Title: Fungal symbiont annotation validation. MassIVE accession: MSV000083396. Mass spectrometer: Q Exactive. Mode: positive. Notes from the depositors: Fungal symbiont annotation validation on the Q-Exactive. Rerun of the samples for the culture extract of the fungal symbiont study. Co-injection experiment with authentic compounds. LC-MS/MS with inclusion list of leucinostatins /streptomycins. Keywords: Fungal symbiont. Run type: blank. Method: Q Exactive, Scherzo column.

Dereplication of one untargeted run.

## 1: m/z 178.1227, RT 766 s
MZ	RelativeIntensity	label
88.0215	9
91.0542	38	C7H7+ (loss of C4H9NO)
108.0806	4	C7H10N+ (loss of C4H6O)
111.9684	5
119.0492	74	C8H7O+ (loss of C3H9N)
128.9511	4
146.9615	4
178.1223	100	precursor
Interpretation: Composition C11H16NO+; not identified further. (p = 1.00)

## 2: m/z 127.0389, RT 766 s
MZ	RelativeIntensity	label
71.0493	12	C4H7O+ (loss of C2O2)
79.0544	4
81.0337	30	C5H5O+ (loss of CH2O2)
81.0700	11
85.0508	3
86.0058	3
97.0284	4	C5H5O2+ (loss of CH2O)
99.0440	10	C5H7O2+ (loss of CO)
109.0284	49	C6H5O2+ (loss of H2O)
109.0760	7
109.1010	3
110.0233	3
110.0600	20
116.9717	3
127.0389	100	precursor
Interpretation: Composition C6H7O3+; not identified further. (p = 1.00)

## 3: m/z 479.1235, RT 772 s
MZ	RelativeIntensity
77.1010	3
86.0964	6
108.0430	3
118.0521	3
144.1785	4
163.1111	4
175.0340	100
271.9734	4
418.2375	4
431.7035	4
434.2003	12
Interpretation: Not annotated.

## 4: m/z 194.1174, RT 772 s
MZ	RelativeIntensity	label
107.0491	12	C7H7O+ (loss of C4H9NO)
111.9683	2
135.0439	99	C8H7O2+ (loss of C3H9N)
171.0136	2
194.1174	100	precursor
Interpretation: Composition C11H16NO2+; not identified further. (p = 0.99)

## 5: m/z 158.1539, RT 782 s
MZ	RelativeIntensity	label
76.9333	2
86.0965	2	C5H12N+ (loss of C4H8O)
90.9766	2
91.8655	1
91.8707	1
94.8850	1
102.0913	43	C5H12NO+ (loss of C4H8)
111.9294	1
112.0758	2
112.1117	3	C7H14N+ (loss of C2H6O)
116.1066	1
117.9595	4
135.9702	2
135.9814	2
158.1540	100	precursor
Interpretation: C9H20NO+; most likely C9H19NO as [M+H]+. No structure assigned. (p = 0.94)

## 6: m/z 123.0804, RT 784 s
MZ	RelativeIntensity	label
70.0127	2
72.9372	2
79.0181	9	C5H3O+ (loss of C3H8)
79.0543	1	C6H7+ (loss of C2H4O)
81.0700	6	C6H9+ (loss of C2H2O)
83.0604	1
88.0233	4
90.9478	2
95.0490	1	C6H7O+ (loss of C2H4)
95.0855	4	C7H11+ (loss of CO)
108.0565	1
123.0803	100	precursor
Interpretation: C8H11O+; most likely C8H10O as [M+H]+. No structure assigned. (p = 0.97).
Structure candidates for C8H10O [M+H]+, most likely first: 4-Ethylphenol, CCc1ccc(O)cc1, p=0.13; 1-Phenylethanol, CC(O)c1ccccc1, p=0.05; 2-Methylbenzyl alcohol, Cc1ccccc1CO, p=0.04; 2,6-Xylenol, Cc1cccc(C)c1O, p=0.03; none of these, p=0.75

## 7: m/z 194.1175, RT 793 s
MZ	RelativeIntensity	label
107.0491	13	C7H7O+ (loss of C4H9NO)
111.9685	1
135.0440	100	C8H7O2+ (loss of C3H9N)
136.0755	1
171.0139	2
176.1062	1
194.1175	94	precursor
Interpretation: Composition C11H16NO2+; not identified further. (p = 1.00)

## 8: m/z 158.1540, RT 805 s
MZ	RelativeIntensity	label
73.0285	1
77.0978	1
86.0964	3	C5H12N+ (loss of C4H8O)
90.9766	7
91.8648	1
98.0964	1
102.0554	1
102.0913	47	C5H12NO+ (loss of C4H8)
103.0404	1
112.0760	1
112.1120	5	C7H14N+ (loss of C2H6O)
116.1071	1
121.9656	2
135.9820	3
158.1540	100	precursor
Interpretation: C9H20NO+; most likely C9H19NO as [M+H]+. No structure assigned. (p = 0.92).
Structure candidates for C9H19NO [M+H]+, most likely first: 3-methyl-N-(2-methylpropyl)butanamide, CC(C)CNC(=O)CC(C)C, p=0.04; N,N-dibutylformamide, CCCCN(C=O)CCCC, p=0.04; N-(2-methylpropyl)pentanamide, CCCCC(=O)NCC(C)C, p=0.04; none of these, p=0.88

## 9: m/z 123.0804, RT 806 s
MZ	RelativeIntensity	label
70.0131	1
72.9374	1
79.0180	1	C5H3O+ (loss of C3H8)
79.0544	1	C6H7+ (loss of C2H4O)
81.0701	5	C6H9+ (loss of C2H2O)
82.0652	1
83.0607	1
91.8661	1
93.0698	1	C7H9+ (loss of CH2O)
95.0491	1	C6H7O+ (loss of C2H4)
95.0855	4	C7H11+ (loss of CO)
105.0698	2	C8H9+ (loss of H2O)
108.0571	1	C7H8O+•
108.0757	1
115.8769	1
123.0805	100	precursor
Interpretation: Composition C8H11O+; not identified further. (p = 1.00)

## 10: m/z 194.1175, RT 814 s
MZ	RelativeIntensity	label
107.0492	11	C7H7O+ (loss of C4H9NO)
134.0962	2
135.0440	100	C8H7O2+ (loss of C3H9N)
136.0753	3
171.0141	1
176.1069	1
194.1175	97	precursor
Interpretation: Composition C11H16NO2+; not identified further. (p = 1.00)

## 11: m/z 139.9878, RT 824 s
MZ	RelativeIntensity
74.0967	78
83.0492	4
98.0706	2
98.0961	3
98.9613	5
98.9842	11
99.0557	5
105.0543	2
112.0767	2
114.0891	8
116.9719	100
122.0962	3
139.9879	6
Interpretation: No annotation.

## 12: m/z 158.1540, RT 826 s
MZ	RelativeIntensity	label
86.0964	2
90.9766	6
102.0913	43	C5H12NO+ (loss of C4H8)
112.1121	3	C7H14N+ (loss of C2H6O)
116.1067	2
117.9584	1
121.9662	3
135.9816	2
141.0407	1
153.0707	1
158.1540	100	precursor
Interpretation: C9H20NO+; most likely C9H19NO as [M+H]+. No structure assigned. (p = 0.93).
Structure candidates for C9H19NO [M+H]+, most likely first: 3-methyl-N-(2-methylpropyl)butanamide, CC(C)CNC(=O)CC(C)C, p=0.04; N,N-dibutylformamide, CCCCN(C=O)CCCC, p=0.04; N-(2-methylpropyl)pentanamide, CCCCC(=O)NCC(C)C, p=0.04; none of these, p=0.88

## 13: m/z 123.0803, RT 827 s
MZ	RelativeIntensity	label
79.0545	1	C6H7+ (loss of C2H4O)
81.0700	4	C6H9+ (loss of C2H2O)
83.0607	1
93.0698	1	C7H9+ (loss of CH2O)
95.0491	1	C6H7O+ (loss of C2H4)
95.0855	4	C7H11+ (loss of CO)
105.0698	1	C8H9+ (loss of H2O)
108.0570	1	C7H8O+•
123.0805	100	precursor
Interpretation: Composition C8H11O+; not identified further. (p = 1.00)

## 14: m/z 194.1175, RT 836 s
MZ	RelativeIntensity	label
107.0491	14	C7H7O+ (loss of C4H9NO)
134.0963	4
135.0440	98	C8H7O2+ (loss of C3H9N)
136.0757	5	C8H10NO+ (loss of C3H6O)
176.1071	6	C11H14NO+ (loss of H2O)
194.1175	100	precursor
Interpretation: Composition C11H16NO2+; not identified further. (p = 0.99)

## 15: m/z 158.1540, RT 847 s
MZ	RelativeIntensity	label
86.0964	1
102.0914	47	C5H12NO+ (loss of C4H8)
112.1123	5	C7H14N+ (loss of C2H6O)
116.1069	2
121.9659	1
130.1736	1
135.9812	2
158.1540	100	precursor
Interpretation: C9H20NO+; most likely C9H19NO as [M+H]+. No structure assigned. (p = 0.95)

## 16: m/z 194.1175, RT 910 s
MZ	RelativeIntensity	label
70.9236	4
107.0492	12	C7H7O+ (loss of C4H9NO)
135.0440	99	C8H7O2+ (loss of C3H9N)
194.1172	100	precursor
Interpretation: Composition C11H16NO2+; not identified further. (p = 0.99)

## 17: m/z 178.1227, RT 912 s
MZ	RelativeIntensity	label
91.0543	21	C7H7+ (loss of C4H9NO)
94.8910	6
119.0492	56	C8H7O+ (loss of C3H9N)
164.1773	8
178.1227	100	precursor
Interpretation: Composition C11H16NO+; not identified further. (p = 1.00)

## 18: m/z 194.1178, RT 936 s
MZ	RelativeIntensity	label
107.0492	13	C7H7O+ (loss of C4H9NO)
111.9685	3
135.0441	92	C8H7O2+ (loss of C3H9N)
194.1176	100	precursor
Interpretation: Composition C11H16NO2+; not identified further. (p = 0.98)

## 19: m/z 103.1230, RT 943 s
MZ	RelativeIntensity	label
78.9972	2
79.0181	4
80.0161	1
84.9598	12
85.0284	2
86.0965	100	C5H12N+ (loss of NH3)
88.0233	2
97.0077	12
103.1230	11	precursor
Interpretation: C5H15N2+; most likely C5H14N2 as [M+H]+. No structure assigned. Class: Organonitrogen compounds. (p = 0.99).
Structure candidates for C5H14N2 [M+H]+, most likely first: Cadaverine, NCCCCCN, p=0.32; Dimethylaminopropylamine, CN(C)CCCN, p=0.06; none of these, p=0.62

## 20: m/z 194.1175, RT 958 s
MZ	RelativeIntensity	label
82.9333	5
107.0489	10	C7H7O+ (loss of C4H9NO)
108.9612	10
109.9587	8
111.9682	4
118.9541	3
135.0440	92	C8H7O2+ (loss of C3H9N)
141.9703	11
142.9787	5
147.9570	3
153.0153	4
165.1152	4
170.9728	11
194.1174	100	precursor
Interpretation: Composition C11H16NO2+; not identified further. (p = 0.96).
Structure candidates for C11H16NO2 [M]+, most likely first: (4-carboxyphenyl)methyl-trimethylazanium, C[N+](C)(C)Cc1ccc(C(=O)O)cc1, p=0.49; none of these, p=0.51
